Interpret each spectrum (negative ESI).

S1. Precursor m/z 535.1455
491.2856 | 10 / 449.2756 | 5 / 313.0718 | 81 <C17H13O6-> / 298.0481 | 100 <C16H10O6-•> / 297.0403 | 3 / 287.2227 | 5 / 283.0247 | 73 / 255.0297 | 12 / 227.0355 | 3 / 191.0560 | 15 <C7H11O6-> / 163.0037 | 9 / 117.0344 | 3 / 116.9286 | 5 / 85.0293 | 4 / 82.9539 | 4 / 71.0137 | 4 / 61.9882 | 3 / 59.0137 | 36 <C2H3O2->
What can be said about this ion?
Composition C25H27O13-; not identified further. (p = 1.00). Collision energy 27.5.

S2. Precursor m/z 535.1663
535.1663 | 3 <precursor> / 353.0876 | 14 <C16H17O9-> / 191.0560 | 100 <C7H11O6-> / 161.0241 | 3 / 93.0344 | 2 / 85.0294 | 6 <C4H5O2->
What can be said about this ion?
Best ion formula, uncertain: C22H31O15-. (p = 0.58). Collision energy 27.5.

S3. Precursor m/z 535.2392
535.2390 | 41 <precursor> / 493.2291 | 43 <C22H37O12-> / 491.1115 | 13 / 287.0561 | 69 <C15H11O6-> / 286.0407 | 9 / 161.0452 | 18 <C6H9O5-> / 151.0035 | 100 / 135.0450 | 91 <C8H7O2-> / 113.0244 | 25 <C5H5O3-> / 107.0138 | 23 / 101.0242 | 45 <C4H5O3-> / 89.0243 | 16 <C3H5O3-> / 85.0294 | 35 <C4H5O2-> / 83.0138 | 19 <C4H3O2-> / 73.0293 | 18 <C3H5O2-> / 71.0137 | 59 <C3H3O2-> / 65.0031 | 11 <C4HO-> / 59.0137 | 76 <C2H3O2->
What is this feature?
Best ion formula, uncertain: C24H39O13-. (p = 0.53). Collision energy 27.5.

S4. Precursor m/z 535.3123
535.3124 | 100 <precursor> / 493.2280 | 9 / 373.2596 | 18 <C20H37O6-> / 287.0564 | 12 / 191.0561 | 16 <C7H11O6-> / 151.0035 | 18 / 135.0450 | 18 <C8H7O2-> / 119.0347 | 12 <C4H7O4-> / 113.0244 | 21 <C5H5O3-> / 101.0242 | 31 <C4H5O3-> / 96.9599 | 14 / 89.0243 | 29 <C3H5O3-> / 87.0086 | 7 <C3H3O3-> / 85.0294 | 28 <C4H5O2-> / 83.0137 | 11 <C4H3O2-> / 73.0293 | 15 <C3H5O2-> / 71.0137 | 46 <C3H3O2-> / 59.0137 | 79 <C2H3O2->
What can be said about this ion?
Ion C26H47O11-, likely [M-H]- of C26H48O11; structure open. (p = 0.94). Collision energy 27.5.

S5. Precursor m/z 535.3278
535.3281 | 41 <precursor> / 505.3182 | 18 <C29H45O7-> / 475.3036 | 9 / 473.3263 | 14 <C29H45O5-> / 443.3168 | 86 <C28H43O4-> / 425.3072 | 10 <C28H41O3-> / 413.3062 | 61 <C27H41O3-> / 395.2953 | 100 <C27H39O2-> / 383.2956 | 30 <C26H39O2-> / 313.0722 | 14 / 298.0479 | 15 / 283.0254 | 6 / 191.0560 | 15 <C7H11O6-> / 175.1125 | 12 <C12H15O-> / 85.0295 | 6 <C4H5O2-> / 71.0502 | 7 <C4H7O-> / 60.9930 | 7 <CHO3-> / 59.0137 | 14 <C2H3O2->
Identity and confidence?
Ion C30H47O8-, likely [M-H]- of C30H48O8; structure open. (p = 0.94). Collision energy 27.5.

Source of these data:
Source given for the study: Nerium oleander
MS platform: Q Exactive
Data set: Reference metabolome of Nerium oleander, several tissues, redundant spectra removed
